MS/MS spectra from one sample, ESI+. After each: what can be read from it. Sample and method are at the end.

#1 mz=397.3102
107.084 | 10; 109.101 | 9 [C8H13+]; 121.102 | 15; 133.102 | 10; 135.116 | 14;
145.102 | 8 [C11H13+]; 147.117 | 11; 159.116 | 13; 161.133 | 11; 173.131 | 11;
175.148 | 9; 201.162 | 9; 379.299 | 35 [C27H39O+]; 397.309 | 100 [C27H41O2+ precursor]
ID: Ion formula C27H41O2+; adduct and structure open. It comes off at 7.9 min.

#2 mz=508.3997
95.085 | 44 [C7H11+]; 107.086 | 41 [C8H11+]; 109.101 | 50 [C8H13+]; 121.101 | 54; 135.117 | 90;
149.133 | 45; 161.132 | 47; 163.147 | 50; 175.148 | 39; 189.163 | 72 [C14H21+];
191.179 | 100 [C14H23+]; 207.173 | 40; 325.287 | 41; 508.397 | 74 [C30H54NO5+ precursor]
ID: Likely formula C30H50O5 ([M+NH4]+, ion C30H54NO5+). It comes off at 8.4 min.

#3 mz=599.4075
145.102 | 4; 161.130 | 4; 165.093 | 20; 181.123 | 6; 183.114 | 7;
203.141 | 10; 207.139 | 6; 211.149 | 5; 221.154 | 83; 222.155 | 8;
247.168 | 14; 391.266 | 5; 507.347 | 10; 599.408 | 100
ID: No annotation. It comes off at 8.2 min.

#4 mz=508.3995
95.085 | 47 [C7H11+]; 107.086 | 44 [C8H11+]; 109.100 | 47 [C8H13+]; 121.100 | 55; 135.117 | 100;
147.115 | 40; 149.132 | 49; 163.149 | 38; 189.163 | 45; 191.179 | 95 [C14H23+];
203.180 | 36; 325.289 | 40; 343.298 | 32 [C24H39O+]; 508.397 | 44 [C30H54NO5+ precursor]
ID: Likely formula C30H50O5 ([M+NH4]+, ion C30H54NO5+). It comes off at 8.4 min.

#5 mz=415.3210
107.085 | 24 [C8H11+]; 109.101 | 25 [C8H13+]; 119.086 | 22 [C9H11+]; 121.102 | 30; 135.116 | 27;
147.118 | 37; 149.132 | 29; 159.117 | 24; 161.132 | 35; 173.133 | 29 [C13H17+];
201.165 | 23; 379.301 | 34 [C27H39O+]; 397.309 | 99 [C27H41O2+]; 415.321 | 100 [C27H43O3+ precursor]
ID: Ion formula C27H43O3+; adduct and structure open. Class: Steroids and steroid derivatives. It comes off at 8.0 min.

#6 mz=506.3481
95.085 | 7 [C7H11+]; 107.085 | 7 [C8H11+]; 125.096 | 7 [C8H13O+]; 133.103 | 6; 159.117 | 8;
165.090 | 100 [C10H13O2+]; 177.090 | 6; 203.105 | 8; 205.122 | 27 [C13H17O2+]; 231.139 | 8 [C15H19O2+];
431.315 | 10 [C27H43O4+]; 471.312 | 7 [C29H43O5+]; 471.379 | 7; 506.354 | 15
ID: Likely formula C29H44O6 ([M+NH4]+, ion C29H48NO6+). Class: Prenol lipids. It comes off at 8.1 min.

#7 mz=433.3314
85.064 | 49 [C5H9O+]; 105.071 | 53; 107.086 | 54 [C8H11+]; 121.101 | 51; 133.101 | 72;
147.116 | 62; 149.134 | 48; 159.116 | 70; 161.131 | 82; 173.134 | 77;
201.163 | 48 [C15H21+]; 397.309 | 60 [C27H41O2+]; 415.320 | 100 [C27H43O3+]; 433.330 | 59 [C27H45O4+ precursor]
ID: Ion formula C27H45O4+; adduct and structure open. Class: Steroids and steroid derivatives. It comes off at 8.2 min.
Ranked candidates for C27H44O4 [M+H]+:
Calcitetrol, C=C1C(=CC=C2CCCC3(C)C2CCC3C(C)CCC(O)C(C)(C)O)CC(O)CC1O: 24%
3beta,4beta-dihydroxycholest-5-en-26-oate, CC(CCCC(C)C1CCC2C3CC=C4C(O)C(O)CCC4(C)C3CCC12C)C(=O)O: 7%
something else: 69%

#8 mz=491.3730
95.086 | 44 [C7H11+]; 107.085 | 35 [C8H11+]; 109.100 | 41 [C8H13+]; 119.084 | 34; 133.102 | 33;
135.117 | 49; 147.117 | 61; 149.131 | 36; 165.090 | 39; 175.148 | 33;
455.353 | 61 [C30H47O3+]; 457.367 | 69; 473.361 | 84 [C30H49O4+]; 491.371 | 100 [C30H51O5+ precursor]
ID: Ion formula C30H51O5+; adduct and structure open. It comes off at 8.6 min.

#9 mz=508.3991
95.086 | 53 [C7H11+]; 107.084 | 43; 109.101 | 57 [C8H13+]; 121.101 | 60; 133.102 | 44;
135.116 | 96; 147.117 | 45; 161.133 | 51; 163.149 | 47; 175.148 | 46;
189.162 | 55; 191.179 | 100 [C14H23+]; 203.180 | 44; 508.399 | 100 [C30H54NO5+ precursor]
ID: Likely formula C30H50O5 ([M+NH4]+, ion C30H54NO5+). It comes off at 8.3 min.

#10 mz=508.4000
95.086 | 41 [C7H11+]; 107.086 | 39 [C8H11+]; 109.101 | 47 [C8H13+]; 121.101 | 42; 135.116 | 89;
149.133 | 50; 159.118 | 30; 161.133 | 32; 163.149 | 38; 189.162 | 52;
191.179 | 100 [C14H23+]; 203.180 | 41; 325.289 | 36; 508.404 | 43 [C30H54NO5+ precursor]
ID: Likely formula C30H50O5 ([M+NH4]+, ion C30H54NO5+). It comes off at 8.4 min.

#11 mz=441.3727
107.085 | 2 [C8H11+]; 109.100 | 2 [C8H13+]; 123.117 | 2; 135.116 | 3; 163.147 | 2;
175.147 | 2; 189.165 | 2 [C14H21+]; 191.179 | 4 [C14H23+]; 201.162 | 2; 203.179 | 2;
217.195 | 2 [C16H25+]; 423.361 | 11 [C30H47O+]; 424.362 | 2; 441.373 | 100 [C30H49O2+ precursor]
ID: Ion formula C30H49O2+; adduct and structure open. Class: Prenol lipids. It comes off at 8.3 min.

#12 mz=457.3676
107.086 | 11 [C8H11+]; 109.102 | 7 [C8H13+]; 119.086 | 8 [C9H11+]; 121.101 | 8; 127.075 | 8;
135.116 | 9; 147.117 | 10; 149.132 | 9; 159.117 | 7; 173.131 | 7;
421.348 | 13 [C30H45O+]; 439.356 | 44 [C30H47O2+]; 440.360 | 12; 457.367 | 100 [C30H49O3+ precursor]
ID: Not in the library, but it fragments like 2a-Acetoxy-3,22-stictandione (CC(=O)OC1CC2(C)C(CCC3(C)C2CCC2C4(C)CCC(C)(C)C(=O)C4CCC23C)C(C)(C)C1=O) offset by -42.0106 = -C2H2O. (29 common, 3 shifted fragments) Formula C30H48O3, [M+H]+. The formula is firmer than the structure. It comes off at 8.3 min.

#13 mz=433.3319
95.086 | 44 [C7H11+]; 133.100 | 51; 135.117 | 36; 159.116 | 40; 161.133 | 44;
173.134 | 48; 203.178 | 43; 339.269 | 52 [C24H35O+]; 367.297 | 49; 379.299 | 55 [C27H39O+];
385.310 | 63 [C26H41O2+]; 397.309 | 100 [C27H41O2+]; 415.319 | 90 [C27H43O3+]; 433.332 | 37 [C27H45O4+ precursor]
ID: Ion formula C27H45O4+; adduct and structure open. It comes off at 7.8 min.

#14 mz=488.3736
165.091 | 6 [C10H13O2+]; 201.162 | 8; 215.179 | 4; 219.175 | 4 [C15H23O+]; 221.154 | 5 [C14H21O2+];
259.205 | 5 [C18H27O+]; 407.330 | 11 [C29H43O+]; 435.326 | 38 [C30H43O2+]; 436.331 | 8; 453.336 | 100 [C30H45O3+];
454.339 | 21; 471.347 | 89 [C30H47O4+]; 472.351 | 22; 488.375 | 9 [C30H50NO4+ precursor]
ID: Ion formula C30H50NO4+; adduct and structure open. It comes off at 7.9 min.

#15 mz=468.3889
85.102 | 5 [C6H13+]; 89.060 | 20; 113.134 | 4; 133.086 | 24; 169.195 | 5 [C12H25+];
177.112 | 19; 221.141 | 6; 257.247 | 15 [C16H33O2+]; 280.153 | 4; 283.173 | 20;
301.270 | 5; 451.363 | 100 [C24H51O7+]; 452.363 | 20; 468.388 | 51 [C24H54NO7+ precursor]
ID: Likely formula C24H50O7 ([M+NH4]+, ion C24H54NO7+). Class: Organooxygen compounds. It comes off at 8.6 min.
Ranked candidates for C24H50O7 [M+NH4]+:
Hexaethylene glycol monododecyl ether, CCCCCCCCCCCCOCCOCCOCCOCCOCCOCCO: 54%
something else: 46%

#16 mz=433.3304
93.069 | 43 [C7H9+]; 107.085 | 48 [C8H11+]; 121.101 | 61; 135.116 | 75; 139.114 | 41;
147.116 | 52; 149.132 | 49; 159.117 | 51; 161.134 | 80; 173.131 | 42;
253.198 | 47; 397.309 | 100 [C27H41O2+]; 415.322 | 91 [C27H43O3+]; 433.331 | 90 [C27H45O4+ precursor]
ID: Ion formula C27H45O4+; adduct and structure open. It comes off at 8.3 min.
Ranked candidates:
Calcitetrol, C=C1C(=CC=C2CCCC3(C)C2CCC3C(C)CCC(O)C(C)(C)O)CC(O)CC1O as [M+H]+: 16%
CC(CCC(=O)OCCCO)C1CCC2C3C(O)CC4CC(O)CCC4(C)C3CCC12C as [M+H-H2O]+: 5%
CC(CCC(=O)OCCCO)C1CCC2C3CCC4CC(O)CCC4(C)C3CC(O)C12C as [M+H-H2O]+: 4%
C=C1CCC(O)CC1=CC=C1CCCC2(C)C1CCC2C(C)CCC(O)C(C)(O)CO as [M+H]+: 3%
something else: 72%

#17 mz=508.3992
95.086 | 43 [C7H11+]; 109.101 | 42 [C8H13+]; 119.086 | 36 [C9H11+]; 121.101 | 46; 135.117 | 71;
147.117 | 44; 149.133 | 43; 161.133 | 35; 163.147 | 43; 175.148 | 33;
189.163 | 39 [C14H21+]; 191.180 | 100 [C14H23+]; 203.179 | 41; 508.399 | 64 [C30H54NO5+ precursor]
ID: Likely formula C30H50O5 ([M+NH4]+, ion C30H54NO5+). It comes off at 8.4 min.

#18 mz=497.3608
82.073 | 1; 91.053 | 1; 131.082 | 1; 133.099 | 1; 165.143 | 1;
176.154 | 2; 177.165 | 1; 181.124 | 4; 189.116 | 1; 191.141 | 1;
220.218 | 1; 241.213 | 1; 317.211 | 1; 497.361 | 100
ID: No confident match or formula. It comes off at 8.7 min.

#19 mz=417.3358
95.085 | 15 [C7H11+]; 109.101 | 24 [C8H13+]; 111.081 | 19 [C7H11O+]; 121.100 | 15; 123.117 | 18;
133.102 | 15; 135.116 | 33; 147.117 | 15; 149.132 | 15; 159.117 | 23;
161.134 | 18; 381.312 | 15; 399.325 | 43 [C27H43O2+]; 417.335 | 100 [C27H45O3+ precursor]
ID: Ion formula C27H45O3+; adduct and structure open. It comes off at 8.5 min.
Ranked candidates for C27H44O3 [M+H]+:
Calcitriol, C=C1C(=CC=C2CCCC3(C)C2CCC3C(C)CCCC(C)(C)O)CC(O)CC1O: 24%
epoxy-7alpha-hydroxycholesterol, CC(CCC1OC1(C)C)C1CCC2C3C(O)C=C4CC(O)CCC4(C)C3CCC12C: 17%
Secalciferol, C=C1CCC(O)CC1=CC=C1CCCC2(C)C1CCC2C(C)CCC(O)C(C)(C)O: 16%
something else: 43%

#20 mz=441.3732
95.086 | 8 [C7H11+]; 97.065 | 11 [C6H9O+]; 109.101 | 8 [C8H13+]; 123.116 | 10; 135.116 | 11;
137.132 | 14 [C10H17+]; 189.164 | 10 [C14H21+]; 191.179 | 38 [C14H23+]; 203.178 | 10; 207.174 | 10 [C14H23O+];
217.194 | 9; 327.303 | 36 [C24H39+]; 345.314 | 16 [C24H41O+]; 441.372 | 100 [C30H49O2+ precursor]
ID: Ion formula C30H49O2+; adduct and structure open. It comes off at 8.6 min.

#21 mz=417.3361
95.085 | 26 [C7H11+]; 109.101 | 24 [C8H13+]; 111.081 | 35 [C7H11O+]; 121.102 | 21; 123.117 | 17;
135.117 | 21; 145.099 | 20; 147.117 | 16; 159.115 | 17; 161.133 | 26;
165.128 | 18 [C11H17O+]; 381.314 | 18 [C27H41O+]; 399.327 | 29 [C27H43O2+]; 417.336 | 100 [C27H45O3+ precursor]
ID: Ion formula C27H45O3+; adduct and structure open. It comes off at 8.3 min.
Ranked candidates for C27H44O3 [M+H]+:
Calcitriol, C=C1C(=CC=C2CCCC3(C)C2CCC3C(C)CCCC(C)(C)O)CC(O)CC1O: 24%
Secalciferol, C=C1CCC(O)CC1=CC=C1CCCC2(C)C1CCC2C(C)CCC(O)C(C)(C)O: 17%
20S,23-dihydroxycholecalciferol, C=C1CCC(O)CC1=CC=C1CCCC2(C)C1CCC2C(C)(O)CC(O)CC(C)C: 11%
Tacalcitol, C=C1C(=CC=C2CCCC3(C)C2CCC3C(C)CCC(O)C(C)C)CC(O)CC1O: 10%
something else: 38%

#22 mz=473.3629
109.101 | 22 [C8H13+]; 121.101 | 19; 135.116 | 21; 147.118 | 19; 149.131 | 22;
159.116 | 21; 161.132 | 19; 173.131 | 20 [C13H17+]; 175.148 | 21; 201.165 | 19;
213.162 | 18; 437.343 | 29 [C30H45O2+]; 455.350 | 53 [C30H47O3+]; 473.362 | 100 [C30H49O4+ precursor]
ID: Ion formula C30H49O4+; adduct and structure open. It comes off at 8.0 min.

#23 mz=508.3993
107.085 | 44 [C8H11+]; 109.101 | 57 [C8H13+]; 119.085 | 51 [C9H11+]; 121.102 | 53; 135.117 | 96;
149.133 | 54; 159.117 | 44; 161.131 | 46; 163.149 | 58; 177.164 | 45 [C13H21+];
189.164 | 44 [C14H21+]; 191.179 | 100 [C14H23+]; 203.180 | 54; 508.399 | 70 [C30H54NO5+ precursor]
ID: Likely formula C30H50O5 ([M+NH4]+, ion C30H54NO5+). It comes off at 8.5 min.

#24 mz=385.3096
93.072 | 35; 107.085 | 21 [C8H11+]; 109.101 | 50 [C8H13+]; 121.103 | 38; 123.117 | 37;
135.117 | 37; 149.132 | 26; 161.134 | 54; 163.148 | 22; 165.129 | 21;
173.132 | 28 [C13H17+]; 213.163 | 27 [C16H21+]; 367.298 | 70 [C26H39O+]; 385.310 | 100 [C26H41O2+ precursor]
ID: Ion formula C26H41O2+; adduct and structure open. It comes off at 7.8 min.

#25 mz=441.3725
97.065 | 4 [C6H9O+]; 109.101 | 4 [C8H13+]; 123.117 | 4; 135.116 | 6; 137.132 | 6 [C10H17+];
149.132 | 4; 189.163 | 4 [C14H21+]; 191.179 | 13 [C14H23+]; 203.179 | 4; 207.173 | 5;
327.304 | 12 [C24H39+]; 345.315 | 5 [C24H41O+]; 423.359 | 6; 441.372 | 100 [C30H49O2+ precursor]
ID: Ion formula C30H49O2+; adduct and structure open. It comes off at 8.5 min.

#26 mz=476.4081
109.101 | 20 [C8H13+]; 135.117 | 36; 175.147 | 18; 189.164 | 21 [C14H21+]; 191.179 | 48 [C14H23+];
203.177 | 18; 207.174 | 56 [C14H23O+]; 233.190 | 23 [C16H25O+]; 315.266 | 22; 343.297 | 82;
423.361 | 100 [C30H47O+]; 441.372 | 96 [C30H49O2+]; 442.373 | 18; 476.402 | 23
ID: Likely formula C30H50O3 ([M+NH4]+, ion C30H54NO3+). It comes off at 8.5 min.

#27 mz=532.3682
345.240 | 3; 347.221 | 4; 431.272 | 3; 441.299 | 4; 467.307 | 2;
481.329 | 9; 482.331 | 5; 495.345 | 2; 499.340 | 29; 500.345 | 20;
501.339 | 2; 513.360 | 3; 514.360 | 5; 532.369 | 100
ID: Unknown. It comes off at 7.9 min.

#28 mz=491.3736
95.085 | 50 [C7H11+]; 107.086 | 51 [C8H11+]; 109.101 | 61 [C8H13+]; 133.100 | 41; 135.117 | 67;
145.104 | 48; 147.114 | 50; 149.132 | 62; 161.133 | 72; 187.147 | 51;
455.351 | 71 [C30H47O3+]; 456.351 | 50; 473.363 | 100 [C30H49O4+]; 491.370 | 41 [C30H51O5+ precursor]
ID: Ion formula C30H51O5+; adduct and structure open. It comes off at 8.1 min.

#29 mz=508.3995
95.086 | 34 [C7H11+]; 107.086 | 46 [C8H11+]; 109.102 | 57 [C8H13+]; 121.100 | 37; 133.102 | 32;
135.117 | 70; 149.133 | 37; 161.132 | 37; 163.148 | 44; 177.163 | 35 [C13H21+];
189.163 | 42 [C14H21+]; 191.179 | 100 [C14H23+]; 325.287 | 40; 508.400 | 55 [C30H54NO5+ precursor]
ID: Likely formula C30H50O5 ([M+NH4]+, ion C30H54NO5+). It comes off at 8.4 min.

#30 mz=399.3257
93.070 | 21 [C7H9+]; 95.085 | 16 [C7H11+]; 109.100 | 25; 121.102 | 19; 133.101 | 17;
135.118 | 25; 145.102 | 16; 161.133 | 27; 171.138 | 27 [C10H19O2+]; 175.148 | 29;
177.166 | 16; 215.179 | 16 [C16H23+]; 381.315 | 90 [C27H41O+]; 399.325 | 100 [C27H43O2+ precursor]
ID: Ion formula C27H43O2+; adduct and structure open. It comes off at 8.2 min.

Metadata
Source given for the study: eudicotyledons
MS platform: Maxis II q-TOF
Preparation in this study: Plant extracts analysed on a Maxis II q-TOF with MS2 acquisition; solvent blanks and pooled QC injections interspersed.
Title: Various plant parts
Tags: Euphorbia, LC-MS
